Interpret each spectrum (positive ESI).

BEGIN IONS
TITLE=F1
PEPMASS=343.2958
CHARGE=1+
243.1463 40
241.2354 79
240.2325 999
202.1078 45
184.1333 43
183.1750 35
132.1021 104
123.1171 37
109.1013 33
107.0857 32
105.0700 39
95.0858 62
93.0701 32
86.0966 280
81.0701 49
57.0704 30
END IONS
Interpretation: The ion is C19H39N2O3+. Confidence 1.00. tR 206 s.
Annotated peaks: 81.0701 = C6H9+ | 86.0966 = C5H12N+ | 95.0858 = C7H11+ | 132.1021 = C6H14NO2+ | 184.1333 = C10H18NO2+ (loss of C9H21NO) | 240.2325 = C15H30NO+ (loss of C4H9NO2)

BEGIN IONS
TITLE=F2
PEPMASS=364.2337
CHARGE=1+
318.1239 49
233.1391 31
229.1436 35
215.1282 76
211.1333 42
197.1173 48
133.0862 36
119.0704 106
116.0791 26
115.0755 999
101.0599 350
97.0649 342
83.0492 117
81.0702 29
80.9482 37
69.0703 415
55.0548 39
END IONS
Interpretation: C17H34NO7+; most likely C17H30O7 as [M+NH4]+. No structure assigned. Confidence 0.95. tR 202 s.
Annotated peaks: 69.0703 = C5H9+ | 83.0492 = C5H7O+ | 97.0649 = C6H9O+ | 101.0599 = C5H9O2+ | 115.0755 = C6H11O2+ | 119.0704 = C5H11O3+ | 197.1173 = C11H17O3+ (loss of C6H17NO4) | 215.1282 = C11H19O4+ (loss of C6H15NO3)

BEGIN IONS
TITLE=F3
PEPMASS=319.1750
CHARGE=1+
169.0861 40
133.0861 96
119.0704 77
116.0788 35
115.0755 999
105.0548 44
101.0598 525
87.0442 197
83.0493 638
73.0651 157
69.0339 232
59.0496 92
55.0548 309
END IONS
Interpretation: C15H27O7+; most likely C15H26O7 as [M+H]+. No structure assigned. Confidence 0.99. tR 193 s.
Annotated peaks: 55.0548 = C4H7+ | 59.0496 = C3H7O+ | 69.0339 = C4H5O+ | 73.0651 = C4H9O+ | 83.0493 = C5H7O+ | 87.0442 = C4H7O2+ | 101.0598 = C5H9O2+ | 105.0548 = C4H9O3+ | 115.0755 = C6H11O2+ | 119.0704 = C5H11O3+ | 133.0861 = C6H13O3+ (loss of C9H14O4)

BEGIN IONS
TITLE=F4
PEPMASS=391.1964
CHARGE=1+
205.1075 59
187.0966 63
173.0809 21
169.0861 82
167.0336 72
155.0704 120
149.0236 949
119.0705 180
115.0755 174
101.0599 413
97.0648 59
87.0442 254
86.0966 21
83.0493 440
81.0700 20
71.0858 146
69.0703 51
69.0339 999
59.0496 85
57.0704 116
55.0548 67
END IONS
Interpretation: C18H31O9+; most likely C18H30O9 as [M+H]+. No structure assigned. Confidence 0.96. tR 201 s.
Annotated peaks: 55.0548 = C4H7+ | 57.0704 = C4H9+ | 59.0496 = C3H7O+ | 69.0339 = C4H5O+ | 69.0703 = C5H9+ | 71.0858 = C5H11+ | 83.0493 = C5H7O+ | 87.0442 = C4H7O2+ | 97.0648 = C6H9O+ | 101.0599 = C5H9O2+ | 115.0755 = C6H11O2+ | 119.0705 = C5H11O3+ | 149.0236 = C8H5O3+ | 155.0704 = C8H11O3+ | 167.0336 = C8H7O4+ | 169.0861 = C9H13O3+ | 187.0966 = C9H15O4+ | 205.1075 = C9H17O5+ (loss of C9H14O4)

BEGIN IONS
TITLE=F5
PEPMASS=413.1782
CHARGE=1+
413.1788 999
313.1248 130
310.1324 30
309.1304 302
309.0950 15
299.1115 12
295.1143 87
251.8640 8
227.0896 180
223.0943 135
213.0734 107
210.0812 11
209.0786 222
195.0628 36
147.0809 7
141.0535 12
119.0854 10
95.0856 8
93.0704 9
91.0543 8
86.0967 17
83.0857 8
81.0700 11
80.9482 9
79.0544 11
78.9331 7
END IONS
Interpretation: C18H30NaO9+; most likely C18H30O9 as [M+Na]+. No structure assigned. Confidence 0.98. tR 200 s.
Annotated peaks: 195.0628 = C8H12NaO4+ | 209.0786 = C9H14NaO4+ | 213.0734 = C8H14NaO5+ | 223.0943 = C10H16NaO4+ (loss of C8H14O5) | 227.0896 = C9H16NaO5+ (loss of C9H14O4) | 295.1143 = C13H20NaO6+ (loss of C5H10O3) | 309.0950 = C13H18NaO7+ (loss of C5H12O2) | 309.1304 = C14H22NaO6+ (loss of C4H8O3) | 313.1248 = C13H22NaO7+ (loss of C5H8O2) | 413.1788 = C18H30NaO9+ (precursor)
Candidates for C18H30O9 [M+Na]+, with the chance of each: CCOC(=O)CC(C)OC(=O)CC(C)OC(=O)CC(C)OC(=O)CC(C)O (in silico) 0.19 | something else 0.81

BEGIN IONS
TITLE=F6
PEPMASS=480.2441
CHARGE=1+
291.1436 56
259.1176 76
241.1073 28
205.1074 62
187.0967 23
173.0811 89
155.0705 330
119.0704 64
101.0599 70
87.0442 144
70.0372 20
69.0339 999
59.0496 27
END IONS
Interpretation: C21H38NO11+; most likely C21H34O11 as [M+NH4]+. No structure assigned. Likely class: Carboxylic acids and derivatives. Confidence 0.99. tR 205 s.
Annotated peaks: 69.0339 = C4H5O+ | 87.0442 = C4H7O2+ | 101.0599 = C5H9O2+ | 119.0704 = C5H11O3+ | 155.0705 = C8H11O3+ | 173.0811 = C8H13O4+ | 205.1074 = C9H17O5+ | 259.1176 = C12H19O6+ | 291.1436 = C13H23O7+ (loss of C8H15NO4)
Candidates for C21H34O11 [M+NH4]+, with the chance of each: COC(=O)CC(C)OC(=O)CC(C)OC(=O)CC(C)OC(=O)CC(C)OC(=O)CC(C)O (in silico) 0.20 | something else 0.80

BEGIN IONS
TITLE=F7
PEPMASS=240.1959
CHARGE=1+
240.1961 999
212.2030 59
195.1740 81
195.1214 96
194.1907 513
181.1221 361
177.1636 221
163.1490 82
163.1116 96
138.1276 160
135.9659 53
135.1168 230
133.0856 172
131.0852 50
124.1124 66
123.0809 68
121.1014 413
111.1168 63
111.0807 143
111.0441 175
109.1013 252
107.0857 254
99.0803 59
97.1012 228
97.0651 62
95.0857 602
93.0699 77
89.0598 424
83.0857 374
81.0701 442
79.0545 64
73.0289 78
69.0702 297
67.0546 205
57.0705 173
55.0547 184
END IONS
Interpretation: The ion is C14H26NO2+. Confidence 0.93. tR 195 s.
Annotated peaks: 55.0547 = C4H7+ (loss of C10H19NO2) | 57.0705 = C4H9+ (loss of C10H17NO2) | 67.0546 = C5H7+ (loss of C9H19NO2) | 69.0702 = C5H9+ (loss of C9H17NO2) | 73.0289 = C3H5O2+ (loss of C11H21N) | 79.0545 = C6H7+ (loss of C8H19NO2) | 81.0701 = C6H9+ (loss of C8H17NO2) | 83.0857 = C6H11+ (loss of C8H15NO2) | 93.0699 = C7H9+ (loss of C7H17NO2) | 95.0857 = C7H11+ (loss of C7H15NO2) | 97.0651 = C6H9O+ (loss of C8H17NO) | 97.1012 = C7H13+ (loss of C7H13NO2) | 99.0803 = C6H11O+ (loss of C8H15NO) | 107.0857 = C8H11+ (loss of C6H15NO2) | 109.1013 = C8H13+ (loss of C6H13NO2) | 111.0441 = C6H7O2+ (loss of C8H19N) | 111.0807 = C7H11O+ (loss of C7H15NO) | 111.1168 = C8H15+ (loss of C6H11NO2) | 121.1014 = C9H13+ (loss of C5H13NO2) | 123.0809 = C8H11O+ (loss of C6H15NO) | 124.1124 = C8H14N+ (loss of C6H12O2) | 131.0852 = C10H11+ (loss of C4H15NO2) | 135.1168 = C10H15+ (loss of C4H11NO2) | 138.1276 = C9H16N+ (loss of C5H10O2) | 163.1116 = C11H15O+ (loss of C3H11NO) | 163.1490 = C12H19+ (loss of C2H7NO2) | 177.1636 = C13H21+ (loss of CH5NO2) | 181.1221 = C11H17O2+ (loss of C3H9N) | 194.1907 = C13H24N+ (loss of CH2O2) | 195.1740 = C13H23O+ (loss of CH3NO) | 240.1961 = C14H26NO2+ (precursor)

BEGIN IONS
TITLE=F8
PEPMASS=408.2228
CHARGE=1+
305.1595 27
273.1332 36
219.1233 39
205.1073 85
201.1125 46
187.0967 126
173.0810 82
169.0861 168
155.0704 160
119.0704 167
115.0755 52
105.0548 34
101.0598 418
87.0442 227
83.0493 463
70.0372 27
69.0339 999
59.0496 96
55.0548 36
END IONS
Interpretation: C18H34NO9+; most likely C18H30O9 as [M+NH4]+. No structure assigned. Confidence 0.98. tR 200 s.
Annotated peaks: 59.0496 = C3H7O+ | 69.0339 = C4H5O+ | 83.0493 = C5H7O+ | 87.0442 = C4H7O2+ | 101.0598 = C5H9O2+ | 115.0755 = C6H11O2+ | 119.0704 = C5H11O3+ | 155.0704 = C8H11O3+ | 169.0861 = C9H13O3+ | 173.0810 = C8H13O4+ | 187.0967 = C9H15O4+ | 201.1125 = C10H17O4+ | 205.1073 = C9H17O5+

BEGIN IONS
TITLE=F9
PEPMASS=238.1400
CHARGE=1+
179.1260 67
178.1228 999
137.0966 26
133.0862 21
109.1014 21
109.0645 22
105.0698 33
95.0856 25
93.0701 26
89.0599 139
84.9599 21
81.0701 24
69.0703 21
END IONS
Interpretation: No annotation. tR 199 s.

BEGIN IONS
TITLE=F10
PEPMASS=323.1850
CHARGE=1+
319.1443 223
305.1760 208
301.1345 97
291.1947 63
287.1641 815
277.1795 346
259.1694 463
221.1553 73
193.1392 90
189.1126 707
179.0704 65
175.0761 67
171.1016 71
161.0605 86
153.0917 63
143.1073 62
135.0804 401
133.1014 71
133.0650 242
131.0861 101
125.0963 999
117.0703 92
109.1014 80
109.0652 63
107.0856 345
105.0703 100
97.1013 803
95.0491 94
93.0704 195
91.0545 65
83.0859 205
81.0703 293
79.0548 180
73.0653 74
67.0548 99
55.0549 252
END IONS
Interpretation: The ion is C18H27O5+. Confidence 0.99. tR 205 s.
Annotated peaks: 55.0549 = C4H7+ | 67.0548 = C5H7+ | 73.0653 = C4H9O+ | 79.0548 = C6H7+ | 81.0703 = C6H9+ | 83.0859 = C6H11+ | 91.0545 = C7H7+ | 93.0704 = C7H9+ | 95.0491 = C6H7O+ | 97.1013 = C7H13+ | 105.0703 = C8H9+ | 107.0856 = C8H11+ | 109.0652 = C7H9O+ | 109.1014 = C8H13+ | 117.0703 = C9H9+ | 125.0963 = C8H13O+ (loss of C10H14O4) | 131.0861 = C10H11+ (loss of C8H16O5) | 133.0650 = C9H9O+ (loss of C9H18O4) | 133.1014 = C10H13+ (loss of C8H14O5) | 135.0804 = C9H11O+ (loss of C9H16O4) | 143.1073 = C8H15O2+ (loss of C10H12O3) | 153.0917 = C9H13O2+ (loss of C9H14O3) | 161.0605 = C10H9O2+ (loss of C8H18O3) | 171.1016 = C9H15O3+ (loss of C9H12O2) | 175.0761 = C11H11O2+ (loss of C7H16O3) | 179.0704 = C10H11O3+ (loss of C8H16O2) | 189.1126 = C9H17O4+ (loss of C9H10O) | 259.1694 = C17H23O2+ (loss of CH2O2 + H2O) | 277.1795 = C17H25O3+ (loss of CH2O2) | 287.1641 = C18H23O3+ (loss of 2 H2O) | 305.1760 = C18H25O4+ (loss of H2O)

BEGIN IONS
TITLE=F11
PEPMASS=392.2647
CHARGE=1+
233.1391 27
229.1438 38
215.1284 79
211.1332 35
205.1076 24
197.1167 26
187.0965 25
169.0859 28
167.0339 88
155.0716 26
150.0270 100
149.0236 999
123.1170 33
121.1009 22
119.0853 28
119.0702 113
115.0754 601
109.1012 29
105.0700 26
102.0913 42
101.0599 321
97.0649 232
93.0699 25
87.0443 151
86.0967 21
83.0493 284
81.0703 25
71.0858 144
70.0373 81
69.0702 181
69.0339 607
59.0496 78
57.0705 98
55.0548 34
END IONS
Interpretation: C19H38NO7+; most likely C19H34O7 as [M+NH4]+. No structure assigned. Confidence 0.95. tR 201 s.
Annotated peaks: 57.0705 = C4H9+ | 59.0496 = C3H7O+ | 69.0339 = C4H5O+ | 69.0702 = C5H9+ | 71.0858 = C5H11+ | 83.0493 = C5H7O+ | 87.0443 = C4H7O2+ | 97.0649 = C6H9O+ | 101.0599 = C5H9O2+ | 115.0754 = C6H11O2+ | 119.0702 = C5H11O3+ | 149.0236 = C8H5O3+ | 167.0339 = C8H7O4+ | 215.1284 = C11H19O4+ (loss of C8H19NO3)

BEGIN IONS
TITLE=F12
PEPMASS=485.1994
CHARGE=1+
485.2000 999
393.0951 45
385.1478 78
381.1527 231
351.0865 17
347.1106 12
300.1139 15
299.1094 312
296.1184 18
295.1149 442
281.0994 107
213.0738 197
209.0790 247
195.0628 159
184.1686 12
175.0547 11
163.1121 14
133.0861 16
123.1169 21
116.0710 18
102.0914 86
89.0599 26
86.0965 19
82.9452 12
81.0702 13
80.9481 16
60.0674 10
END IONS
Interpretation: C21H34NaO11+; most likely C21H34O11 as [M+Na]+. No structure assigned. Confidence 0.98. tR 206 s.
Annotated peaks: 89.0599 = C4H9O2+ | 123.1169 = C9H15+ | 195.0628 = C8H12NaO4+ | 209.0790 = C9H14NaO4+ | 213.0738 = C8H14NaO5+ | 281.0994 = C12H18NaO6+ | 295.1149 = C13H20NaO6+ (loss of C8H14O5) | 299.1094 = C12H20NaO7+ (loss of C9H14O4) | 381.1527 = C17H26NaO8+ (loss of C4H8O3) | 485.2000 = C21H34NaO11+ (precursor)
Candidates for C21H34O11 [M+Na]+, with the chance of each: COC(=O)CC(C)OC(=O)CC(C)OC(=O)CC(C)OC(=O)CC(C)OC(=O)CC(C)O (in silico) 0.23 | something else 0.77

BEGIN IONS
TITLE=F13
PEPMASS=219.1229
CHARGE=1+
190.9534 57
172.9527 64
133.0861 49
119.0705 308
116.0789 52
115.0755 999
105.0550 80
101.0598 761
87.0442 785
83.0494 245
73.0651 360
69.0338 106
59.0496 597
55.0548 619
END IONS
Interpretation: C10H19O5+; most likely C10H18O5 as [M+H]+. No structure assigned. Confidence 0.99. tR 194 s.
Annotated peaks: 55.0548 = C4H7+ (loss of C6H12O5) | 59.0496 = C3H7O+ (loss of C7H12O4) | 69.0338 = C4H5O+ (loss of C6H14O4) | 73.0651 = C4H9O+ (loss of C6H10O4) | 83.0494 = C5H7O+ (loss of C5H12O4) | 87.0442 = C4H7O2+ (loss of C6H12O3) | 101.0598 = C5H9O2+ (loss of C5H10O3) | 105.0550 = C4H9O3+ (loss of C6H10O2) | 115.0755 = C6H11O2+ (loss of C4H8O3) | 119.0705 = C5H11O3+ (loss of C5H8O2) | 133.0861 = C6H13O3+ (loss of C4H6O2)
Candidates for C10H18O5 [M+H]+, with the chance of each: 3-(3-hydroxypentanoyloxy)pentanoic acid, CCC(O)CC(=O)OC(CC)CC(=O)O 0.04 | methyl 3-(3-hydroxybutanoyloxy)pentanoate, CCC(CC(=O)OC)OC(=O)CC(C)O 0.04 | 3-(3-hydroxyhexanoyloxy)butanoic acid, CCCC(O)CC(=O)OC(C)CC(=O)O 0.04 | something else 0.88

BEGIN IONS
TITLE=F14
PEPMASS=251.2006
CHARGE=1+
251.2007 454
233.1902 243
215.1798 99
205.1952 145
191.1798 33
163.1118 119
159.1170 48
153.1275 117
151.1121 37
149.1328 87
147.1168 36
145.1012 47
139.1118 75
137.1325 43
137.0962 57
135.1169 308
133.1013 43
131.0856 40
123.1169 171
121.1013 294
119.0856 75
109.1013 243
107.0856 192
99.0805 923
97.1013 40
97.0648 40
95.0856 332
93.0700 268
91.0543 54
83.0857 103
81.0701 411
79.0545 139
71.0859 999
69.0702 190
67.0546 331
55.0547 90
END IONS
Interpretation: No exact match. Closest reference: FA 18:2;O ([M+H-H2O]+ 279.2319), shifted by -28.0313 (-C2H4). Ion formula C16H27O2+. The formula is firmer than the structure. tR 191 s.
Annotated peaks: 55.0547 = C4H7+ (loss of C12H20O2) | 67.0546 = C5H7+ (loss of C11H20O2) | 69.0702 = C5H9+ (loss of C11H18O2) | 71.0859 = C5H11+ (loss of C11H16O2) | 79.0545 = C6H7+ (loss of C10H20O2) | 81.0701 = C6H9+ (loss of C10H18O2) | 83.0857 = C6H11+ (loss of C10H16O2) | 91.0543 = C7H7+ (loss of C9H20O2) | 93.0700 = C7H9+ (loss of C9H18O2) | 95.0856 = C7H11+ (loss of C9H16O2) | 97.0648 = C6H9O+ (loss of C10H18O) | 97.1013 = C7H13+ (loss of C9H14O2) | 99.0805 = C6H11O+ (loss of C10H16O) | 107.0856 = C8H11+ (loss of C8H16O2) | 109.1013 = C8H13+ (loss of C8H14O2) | 119.0856 = C9H11+ (loss of C7H16O2) | 121.1013 = C9H13+ (loss of C7H14O2) | 123.1169 = C9H15+ (loss of C7H12O2) | 131.0856 = C10H11+ (loss of C6H16O2) | 133.1013 = C10H13+ (loss of C6H14O2) | 135.1169 = C10H15+ (loss of C6H12O2) | 137.0962 = C9H13O+ (loss of C7H14O) | 137.1325 = C10H17+ (loss of C6H10O2) | 139.1118 = C9H15O+ (loss of C7H12O) | 147.1168 = C11H15+ (loss of C5H12O2) | 149.1328 = C11H17+ (loss of C5H10O2) | 153.1275 = C10H17O+ (loss of C6H10O) | 163.1118 = C11H15O+ (loss of C5H12O) | 215.1798 = C16H23+ (loss of 2 H2O) | 233.1902 = C16H25O+ (loss of H2O) | 251.2007 = C16H27O2+ (precursor)

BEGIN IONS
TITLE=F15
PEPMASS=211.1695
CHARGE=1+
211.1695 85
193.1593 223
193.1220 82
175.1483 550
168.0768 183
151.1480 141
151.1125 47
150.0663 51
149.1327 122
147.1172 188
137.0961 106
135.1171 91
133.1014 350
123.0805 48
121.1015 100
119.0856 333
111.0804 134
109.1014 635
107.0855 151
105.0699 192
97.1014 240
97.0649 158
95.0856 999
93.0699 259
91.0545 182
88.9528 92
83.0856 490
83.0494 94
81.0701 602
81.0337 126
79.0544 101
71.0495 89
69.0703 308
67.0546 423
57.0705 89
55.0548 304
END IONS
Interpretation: The ion is C13H23O2+. Confidence 1.00. tR 196 s.
Annotated peaks: 55.0548 = C4H7+ (loss of C9H16O2) | 57.0705 = C4H9+ (loss of C9H14O2) | 67.0546 = C5H7+ (loss of C8H16O2) | 69.0703 = C5H9+ (loss of C8H14O2) | 71.0495 = C4H7O+ (loss of C9H16O) | 79.0544 = C6H7+ (loss of C7H16O2) | 81.0337 = C5H5O+ (loss of C8H18O) | 81.0701 = C6H9+ (loss of C7H14O2) | 83.0494 = C5H7O+ (loss of C8H16O) | 83.0856 = C6H11+ (loss of C7H12O2) | 91.0545 = C7H7+ (loss of C6H16O2) | 93.0699 = C7H9+ (loss of C6H14O2) | 95.0856 = C7H11+ (loss of C6H12O2) | 97.0649 = C6H9O+ (loss of C7H14O) | 97.1014 = C7H13+ (loss of C6H10O2) | 105.0699 = C8H9+ (loss of C5H14O2) | 107.0855 = C8H11+ (loss of C5H12O2) | 109.1014 = C8H13+ (loss of C5H10O2) | 111.0804 = C7H11O+ (loss of C6H12O) | 121.1015 = C9H13+ (loss of C4H10O2) | 123.0805 = C8H11O+ (loss of C5H12O) | 133.1014 = C10H13+ (loss of C3H10O2) | 135.1171 = C10H15+ (loss of C3H8O2) | 137.0961 = C9H13O+ (loss of C4H10O) | 147.1172 = C11H15+ (loss of C2H8O2) | 149.1327 = C11H17+ (loss of C2H6O2) | 151.1125 = C10H15O+ (loss of C3H8O) | 151.1480 = C11H19+ (loss of C2H4O2) | 175.1483 = C13H19+ (loss of 2 H2O) | 193.1593 = C13H21O+ (loss of H2O) | 211.1695 = C13H23O2+ (precursor)

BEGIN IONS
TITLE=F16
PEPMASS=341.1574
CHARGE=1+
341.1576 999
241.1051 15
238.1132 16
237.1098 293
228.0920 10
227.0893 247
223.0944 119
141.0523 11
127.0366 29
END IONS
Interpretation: The ion is C15H26NaO7+. Confidence 0.95. tR 193 s.
Annotated peaks: 127.0366 = C4H8NaO3+ | 223.0944 = C10H16NaO4+ (loss of C5H10O3) | 227.0893 = C9H16NaO5+ (loss of C6H10O2) | 237.1098 = C11H18NaO4+ (loss of C4H8O3) | 241.1051 = C10H18NaO5+ (loss of C5H8O2) | 341.1576 = C15H26NaO7+ (precursor)

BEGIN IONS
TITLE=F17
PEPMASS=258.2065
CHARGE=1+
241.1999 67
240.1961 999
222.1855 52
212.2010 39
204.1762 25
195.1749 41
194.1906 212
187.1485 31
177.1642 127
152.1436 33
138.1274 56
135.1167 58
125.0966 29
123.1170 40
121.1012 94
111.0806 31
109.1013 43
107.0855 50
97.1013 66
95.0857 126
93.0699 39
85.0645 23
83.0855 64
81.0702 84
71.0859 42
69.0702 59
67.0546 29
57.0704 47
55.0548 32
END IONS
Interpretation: C14H28NO3+; most likely C14H27NO3 as [M+H]+. No structure assigned. Confidence 0.99. tR 195 s.
Annotated peaks: 57.0704 = C4H9+ | 69.0702 = C5H9+ (loss of C9H19NO3) | 71.0859 = C5H11+ (loss of C9H17NO3) | 81.0702 = C6H9+ (loss of C8H19NO3) | 83.0855 = C6H11+ (loss of C8H17NO3) | 95.0857 = C7H11+ (loss of C7H17NO3) | 97.1013 = C7H13+ (loss of C7H15NO3) | 107.0855 = C8H11+ (loss of C6H17NO3) | 109.1013 = C8H13+ (loss of C6H15NO3) | 121.1012 = C9H13+ (loss of C5H15NO3) | 135.1167 = C10H15+ (loss of C4H13NO3) | 138.1274 = C9H16N+ (loss of C5H12O3) | 177.1642 = C13H21+ (loss of CH7NO3) | 194.1906 = C13H24N+ (loss of CH2O2 + H2O) | 195.1749 = C13H23O+ (loss of CH5NO2) | 222.1855 = C14H24NO+ (loss of 2 H2O) | 240.1961 = C14H26NO2+ (loss of H2O)
Candidates for C14H27NO3 [M+H]+, with the chance of each: 14-amino-14-oxotetradecanoic acid, NC(=O)CCCCCCCCCCCCC(=O)O (in silico) 0.12 | 14-amino-7-oxotetradecanoic acid, NCCCCCCCC(=O)CCCCCC(=O)O 0.06 | something else 0.82

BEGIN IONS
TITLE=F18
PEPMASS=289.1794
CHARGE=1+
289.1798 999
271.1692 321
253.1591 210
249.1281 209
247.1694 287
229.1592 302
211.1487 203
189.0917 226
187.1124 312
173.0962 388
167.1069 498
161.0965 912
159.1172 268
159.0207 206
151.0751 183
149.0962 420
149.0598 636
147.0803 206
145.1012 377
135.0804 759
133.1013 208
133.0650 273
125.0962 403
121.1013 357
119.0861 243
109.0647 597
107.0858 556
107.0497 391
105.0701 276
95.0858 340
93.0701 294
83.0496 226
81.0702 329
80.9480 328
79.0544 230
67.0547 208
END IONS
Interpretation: The ion is C18H25O3+. Confidence 1.00. tR 203 s.
Annotated peaks: 67.0547 = C5H7+ | 79.0544 = C6H7+ | 81.0702 = C6H9+ | 83.0496 = C5H7O+ | 93.0701 = C7H9+ (loss of C11H16O3) | 95.0858 = C7H11+ (loss of C11H14O3) | 105.0701 = C8H9+ (loss of C10H16O3) | 107.0497 = C7H7O+ (loss of C11H18O2) | 107.0858 = C8H11+ (loss of C10H14O3) | 109.0647 = C7H9O+ (loss of C11H16O2) | 119.0861 = C9H11+ (loss of C9H14O3) | 121.1013 = C9H13+ (loss of C9H12O3) | 125.0962 = C8H13O+ (loss of C10H12O2) | 133.0650 = C9H9O+ (loss of C9H16O2) | 133.1013 = C10H13+ (loss of C8H12O3) | 135.0804 = C9H11O+ (loss of C9H14O2) | 145.1012 = C11H13+ (loss of C7H12O3) | 147.0803 = C10H11O+ (loss of C8H14O2) | 149.0598 = C9H9O2+ (loss of C9H16O) | 149.0962 = C10H13O+ (loss of C8H12O2) | 151.0751 = C9H11O2+ (loss of C9H14O) | 159.1172 = C12H15+ (loss of C6H10O3) | 161.0965 = C11H13O+ (loss of C7H12O2) | 167.1069 = C10H15O2+ (loss of C8H10O) | 173.0962 = C12H13O+ (loss of C6H12O2) | 187.1124 = C13H15O+ (loss of C5H10O2) | 189.0917 = C12H13O2+ (loss of C6H12O) | 211.1487 = C16H19+ (loss of C2H6O3) | 229.1592 = C16H21O+ (loss of C2H4O2) | 247.1694 = C16H23O2+ (loss of C2H2O) | 253.1591 = C18H21O+ (loss of 2 H2O) | 271.1692 = C18H23O2+ (loss of H2O) | 289.1798 = C18H25O3+ (precursor)

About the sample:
Source given for the study: environmental samples
Mass spectrometer: Q Exactive
Preparation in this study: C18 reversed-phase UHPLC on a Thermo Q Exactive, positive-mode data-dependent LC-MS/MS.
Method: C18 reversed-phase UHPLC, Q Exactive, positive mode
Project: EMP 500 Metabolomics
